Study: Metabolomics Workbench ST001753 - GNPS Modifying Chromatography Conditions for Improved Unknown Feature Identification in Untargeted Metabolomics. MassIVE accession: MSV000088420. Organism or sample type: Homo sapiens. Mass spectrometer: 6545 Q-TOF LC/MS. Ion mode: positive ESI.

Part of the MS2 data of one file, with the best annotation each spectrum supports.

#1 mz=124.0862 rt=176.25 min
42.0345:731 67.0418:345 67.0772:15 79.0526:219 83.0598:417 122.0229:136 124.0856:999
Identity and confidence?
Ion formula C6H10N3+; adduct and structure open.
Fragment ions: 124.0856: C6H10N3+ precursor; 83.0598: C4H7N2+; 42.0345: C2H4N+

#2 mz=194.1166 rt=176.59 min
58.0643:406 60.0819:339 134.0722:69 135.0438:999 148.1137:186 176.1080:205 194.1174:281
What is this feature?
Ion formula C11H16NO2+; adduct and structure open.
Chance of each structure for C11H16NO2 [M]+: 0.13 C[N+](C)(C)Cc1ccccc1C(=O)O (in silico); 0.04 (4-carboxyphenyl)methyl-trimethylazanium, C[N+](C)(C)Cc1ccc(C(=O)O)cc1; 0.04 C[N+](C)(C)CC(=O)c1ccc(O)cc1 (in silico); 0.79 other
Fragment ions: 194.1174: C11H16NO2+ precursor; 176.1080: C11H14NO+; 135.0438: C8H7O2+; 60.0819: C3H10N+; 58.0643: C3H8N+

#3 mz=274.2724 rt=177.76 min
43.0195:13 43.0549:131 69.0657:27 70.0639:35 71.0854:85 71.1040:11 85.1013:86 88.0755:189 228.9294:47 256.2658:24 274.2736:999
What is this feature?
Ion formula C16H36NO2+; adduct and structure open. Class: Fatty Acyls.
Fragment ions: 274.2736: C16H36NO2+ precursor; 256.2658: C16H34NO+; 85.1013: C6H13+; 71.0854: C5H11+; 43.0549: C3H7+

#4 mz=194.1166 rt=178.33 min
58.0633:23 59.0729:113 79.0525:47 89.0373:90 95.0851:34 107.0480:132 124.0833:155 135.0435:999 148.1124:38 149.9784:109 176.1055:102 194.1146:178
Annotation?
Ion formula C11H16NO2+; adduct and structure open.
Chance of each structure: 0.28 (3-carboxyphenyl)methyl-trimethylazanium, C[N+](C)(C)Cc1cccc(C(=O)O)c1 as [M]+; 0.08 2-phenyl-2-(trimethylazaniumyl)acetate, C[N+](C)(C)C(C(=O)[O-])c1ccccc1 as [M+H]+; 0.08 C[N+](C)(C)Cc1ccccc1C(=O)O as [M]+ (in silico); 0.56 other
Fragment ions: 176.1055: C11H14NO+; 135.0435: C8H7O2+; 107.0480: C7H7O+; 89.0373: C7H5+; 79.0525: C6H7+

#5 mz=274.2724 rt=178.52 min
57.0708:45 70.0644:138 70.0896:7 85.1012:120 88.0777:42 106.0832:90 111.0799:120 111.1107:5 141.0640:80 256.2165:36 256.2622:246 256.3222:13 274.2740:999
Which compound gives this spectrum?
C16H36NO2+; most likely C16H35NO2 as [M+H]+. No structure assigned.
Chance of each structure: 0.39 Lauryldiethanolamine, CCCCCCCCCCCCN(CCO)CCO as [M+H]+; 0.11 Palmitic acid, CCCCCCCCCCCCCCCC(=O)O as [M+NH4]+; 0.50 other
Fragment ions: 274.2740: C16H36NO2+ precursor; 256.2622: C16H34NO+; 111.0799: C7H11O+; 85.1012: C6H13+; 70.0644: C4H8N+; 57.0708: C4H9+

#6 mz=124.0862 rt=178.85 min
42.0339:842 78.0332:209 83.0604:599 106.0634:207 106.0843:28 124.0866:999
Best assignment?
Ion formula C6H10N3+; adduct and structure open. Class: Organonitrogen compounds.
Fragment ions: 124.0866: C6H10N3+ precursor; 83.0604: C4H7N2+; 78.0332: C5H4N+; 42.0339: C2H4N+

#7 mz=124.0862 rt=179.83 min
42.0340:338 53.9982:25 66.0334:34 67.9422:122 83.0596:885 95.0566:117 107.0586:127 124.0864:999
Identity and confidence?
Ion formula C6H10N3+; adduct and structure open.
Fragment ions: 124.0864: C6H10N3+ precursor; 107.0586: C6H7N2+; 83.0596: C4H7N2+; 42.0340: C2H4N+

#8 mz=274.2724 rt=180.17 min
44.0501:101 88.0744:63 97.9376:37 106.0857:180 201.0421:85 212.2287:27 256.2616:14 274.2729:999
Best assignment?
Ion formula C16H36NO2+; adduct and structure open. Class: Fatty Acyls.
Chance of each structure: 0.30 Palmitic acid, CCCCCCCCCCCCCCCC(=O)O as [M+NH4]+; 0.06 Lauryldiethanolamine, CCCCCCCCCCCCN(CCO)CCO as [M+H]+; 0.64 other
Fragment ions: 274.2729: C16H36NO2+ precursor; 256.2616: C16H34NO+; 106.0857: C4H12NO2+; 88.0744: C4H10NO+; 44.0501: C2H6N+

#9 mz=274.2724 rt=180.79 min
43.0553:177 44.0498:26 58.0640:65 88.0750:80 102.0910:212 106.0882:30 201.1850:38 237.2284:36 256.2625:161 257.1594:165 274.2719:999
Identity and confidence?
Ion formula C16H36NO2+; adduct and structure open.
Fragment ions: 274.2719: C16H36NO2+ precursor; 256.2625: C16H34NO+; 201.1850: C12H25O2+; 43.0553: C3H7+

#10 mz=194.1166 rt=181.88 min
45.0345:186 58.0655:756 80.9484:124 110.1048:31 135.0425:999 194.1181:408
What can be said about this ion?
C11H16NO2+; most likely C11H15NO2 as [M+H]+. No structure assigned.
Chance of each structure for C11H15NO2 [M+H]+: 0.26 1,3-Benzodioxolylbutanamine, CCC(N)Cc1ccc2c(c1)OCO2; 0.04 3-[[ethyl(methyl)amino]methyl]benzoic acid, CCN(C)Cc1cccc(C(=O)O)c1; 0.70 other
Fragment ions: 194.1181: C11H16NO2+ precursor; 135.0425: C8H7O2+; 58.0655: C3H8N+; 45.0345: C2H5O+

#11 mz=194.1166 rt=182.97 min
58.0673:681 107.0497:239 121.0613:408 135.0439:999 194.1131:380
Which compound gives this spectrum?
Ion formula C11H16NO2+; adduct and structure open.
Fragment ions: 135.0439: C8H7O2+; 107.0497: C7H7O+

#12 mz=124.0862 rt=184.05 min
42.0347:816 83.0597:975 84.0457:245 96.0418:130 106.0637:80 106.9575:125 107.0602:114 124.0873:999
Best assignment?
Ion formula C6H10N3+; adduct and structure open.
Fragment ions: 124.0873: C6H10N3+ precursor; 107.0602: C6H7N2+; 83.0597: C4H7N2+; 42.0347: C2H4N+

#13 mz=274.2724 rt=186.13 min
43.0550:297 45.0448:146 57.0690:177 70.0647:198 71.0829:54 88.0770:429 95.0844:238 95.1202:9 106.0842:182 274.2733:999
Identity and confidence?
Ion formula C16H36NO2+; adduct and structure open.
Chance of each structure: 0.36 Lauryldiethanolamine, CCCCCCCCCCCCN(CCO)CCO as [M+H]+; 0.12 Palmitic acid, CCCCCCCCCCCCCCCC(=O)O as [M+NH4]+; 0.52 other
Fragment ions: 274.2733: C16H36NO2+ precursor; 95.0844: C7H11+; 88.0770: C4H10NO+; 70.0647: C4H8N+; 57.0690: C4H9+; 43.0550: C3H7+

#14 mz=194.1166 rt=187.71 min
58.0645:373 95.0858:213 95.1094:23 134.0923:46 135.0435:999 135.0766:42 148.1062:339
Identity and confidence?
C11H16NO2+; most likely C11H15NO2 as [M+H]+. No structure assigned.
Fragment ions: 135.0435: C8H7O2+; 95.0858: C7H11+; 58.0645: C3H8N+

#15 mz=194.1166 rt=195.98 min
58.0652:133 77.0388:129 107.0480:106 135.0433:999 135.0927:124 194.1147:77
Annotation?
C11H16NO2+; most likely C11H15NO2 as [M+H]+. No structure assigned.
Chance of each structure for C11H15NO2 [M+H]+: 0.30 Butyl 4-aminobenzoate, CCCCOC(=O)c1ccc(N)cc1; 0.70 other
Fragment ions: 135.0433: C8H7O2+; 107.0480: C7H7O+; 77.0388: C6H5+; 58.0652: C3H8N+

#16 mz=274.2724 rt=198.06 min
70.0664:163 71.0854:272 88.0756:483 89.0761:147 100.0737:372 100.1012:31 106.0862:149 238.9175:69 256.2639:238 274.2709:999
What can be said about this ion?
Ion formula C16H36NO2+; adduct and structure open.
Chance of each structure: 0.30 Palmitic acid, CCCCCCCCCCCCCCCC(=O)O as [M+NH4]+; 0.29 Lauryldiethanolamine, CCCCCCCCCCCCN(CCO)CCO as [M+H]+; 0.41 other
Fragment ions: 274.2709: C16H36NO2+ precursor; 256.2639: C16H34NO+; 106.0862: C4H12NO2+; 88.0756: C4H10NO+; 71.0854: C5H11+; 70.0664: C4H8N+

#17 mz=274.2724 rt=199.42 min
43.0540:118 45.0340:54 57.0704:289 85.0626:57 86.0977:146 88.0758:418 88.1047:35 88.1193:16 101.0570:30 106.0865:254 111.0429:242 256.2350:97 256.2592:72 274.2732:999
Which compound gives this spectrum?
Ion formula C16H36NO2+; adduct and structure open.
Chance of each structure: 0.30 Lauryldiethanolamine, CCCCCCCCCCCCN(CCO)CCO as [M+H]+; 0.21 Palmitic acid, CCCCCCCCCCCCCCCC(=O)O as [M+NH4]+; 0.49 other
Fragment ions: 274.2732: C16H36NO2+ precursor; 106.0865: C4H12NO2+; 88.0758: C4H10NO+; 86.0977: C5H12N+; 57.0704: C4H9+; 45.0340: C2H5O+; 43.0540: C3H7+

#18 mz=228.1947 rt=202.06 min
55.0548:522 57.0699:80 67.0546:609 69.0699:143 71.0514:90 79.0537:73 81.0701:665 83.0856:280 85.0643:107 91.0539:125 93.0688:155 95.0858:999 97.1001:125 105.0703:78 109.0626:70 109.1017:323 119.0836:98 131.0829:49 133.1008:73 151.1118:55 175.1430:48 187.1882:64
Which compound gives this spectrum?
Ion formula C13H26NO2+; adduct and structure open.
Fragment ions: 151.1118: C10H15O+; 133.1008: C10H13+; 109.1017: C8H13+; 105.0703: C8H9+; 97.1001: C7H13+; 95.0858: C7H11+; 93.0688: C7H9+; 91.0539: C7H7+; 85.0643: C5H9O+; 83.0856: C6H11+; 81.0701: C6H9+; 79.0537: C6H7+; 69.0699: C5H9+; 67.0546: C5H7+; 57.0699: C4H9+; 55.0548: C4H7+

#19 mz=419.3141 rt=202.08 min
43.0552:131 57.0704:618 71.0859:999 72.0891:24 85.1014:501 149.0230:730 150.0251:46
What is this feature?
Bis(3,5,5-trimethylhexyl) phthalate, C26H42O4, [M+H]+, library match (level 2). SMILES C(C(C)CCOC(=O)c1ccccc1C(=O)OCCC(C)CC(C)(C)C)C(C)(C)C Regioisomers cannot be ruled out by MS2.
Fragment ions: 149.0230: C8H5O3+; 85.1014: C6H13+; 71.0859: C5H11+; 57.0704: C4H9+; 43.0552: C3H7+

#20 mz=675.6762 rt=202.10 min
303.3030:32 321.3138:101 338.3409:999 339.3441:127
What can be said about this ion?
Ion formula C44H87N2O2+; adduct and structure open. Class: Fatty Acyls.
Fragment ions: 338.3409: C22H44NO+; 321.3138: C22H41O+

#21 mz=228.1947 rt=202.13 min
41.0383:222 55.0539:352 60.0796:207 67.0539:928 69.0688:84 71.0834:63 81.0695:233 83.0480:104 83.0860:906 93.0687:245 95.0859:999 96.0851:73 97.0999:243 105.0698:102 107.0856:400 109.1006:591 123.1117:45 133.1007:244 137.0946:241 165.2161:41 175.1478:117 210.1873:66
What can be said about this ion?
C13H26NO2+; most likely C13H25NO2 as [M+H]+. No structure assigned. Class: Fatty Acyls.
Chance of each structure for C13H25NO2 [M+H]+: 0.13 13-aminotridec-8-enoic acid, NCCCCC=CCCCCCCC(=O)O; 0.87 other
Fragment ions: 175.1478: C13H19+; 133.1007: C10H13+; 109.1006: C8H13+; 107.0856: C8H11+; 105.0698: C8H9+; 97.0999: C7H13+; 95.0859: C7H11+; 93.0687: C7H9+; 83.0860: C6H11+; 83.0480: C5H7O+; 81.0695: C6H9+; 69.0688: C5H9+; 67.0539: C5H7+; 60.0796: C3H10N+; 55.0539: C4H7+; 41.0383: C3H5+

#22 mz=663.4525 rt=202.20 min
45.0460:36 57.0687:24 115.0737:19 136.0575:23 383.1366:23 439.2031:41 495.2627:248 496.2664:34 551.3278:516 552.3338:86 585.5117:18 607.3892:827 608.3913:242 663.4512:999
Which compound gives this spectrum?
Formula C42H63O4P, ion [M+H]+. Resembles Tris(2,4-di-tert-butylphenyl)phosphate (CC(C)(C)c1ccc(OP(=O)(Oc2ccc(C(C)(C)C)cc2C(C)(C)C)Oc2ccc(C(C)(C)C)cc2C(C)(C)C)c(C(C)(C)C)c1) but not peak for peak; possibly an isomer. Compound class: Organic acids and derivatives / Organic phosphoric acids and derivatives.
Fragment ions: 663.4512: C42H64O4P+ precursor; 607.3892: C38H56O4P+; 551.3278: C34H48O4P+; 495.2627: C30H40O4P+; 439.2031: C26H32O4P+; 383.1366: C22H24O4P+

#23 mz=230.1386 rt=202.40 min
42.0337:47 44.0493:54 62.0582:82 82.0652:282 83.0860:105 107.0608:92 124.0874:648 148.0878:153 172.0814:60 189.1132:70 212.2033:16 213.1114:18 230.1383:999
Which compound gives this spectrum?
Ion formula C12H16N5+; adduct and structure open. Class: Diazines.
Fragment ions: 230.1383: C12H16N5+ precursor; 189.1132: C10H13N4+; 148.0878: C8H10N3+; 124.0874: C6H10N3+; 107.0608: C6H7N2+; 83.0860: C6H11+; 82.0652: C5H8N+; 44.0493: C2H6N+; 42.0337: C2H4N+

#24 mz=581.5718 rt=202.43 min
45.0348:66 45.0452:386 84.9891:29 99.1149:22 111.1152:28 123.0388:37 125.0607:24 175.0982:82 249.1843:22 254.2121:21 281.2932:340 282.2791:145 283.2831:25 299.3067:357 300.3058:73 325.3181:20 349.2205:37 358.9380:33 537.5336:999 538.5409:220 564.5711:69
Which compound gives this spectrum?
Unassigned.

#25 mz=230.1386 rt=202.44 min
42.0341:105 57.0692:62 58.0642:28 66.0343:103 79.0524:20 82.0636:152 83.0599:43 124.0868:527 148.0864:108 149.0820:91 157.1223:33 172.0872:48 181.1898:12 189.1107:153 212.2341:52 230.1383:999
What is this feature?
Ion formula C12H16N5+; adduct and structure open. Class: Diazines.
Fragment ions: 230.1383: C12H16N5+ precursor; 172.0872: C10H10N3+; 149.0820: C7H9N4+; 148.0864: C8H10N3+; 124.0868: C6H10N3+; 83.0599: C4H7N2+; 82.0636: C5H8N+; 66.0343: C4H4N+; 58.0642: C3H8N+; 57.0692: C4H9+; 42.0341: C2H4N+
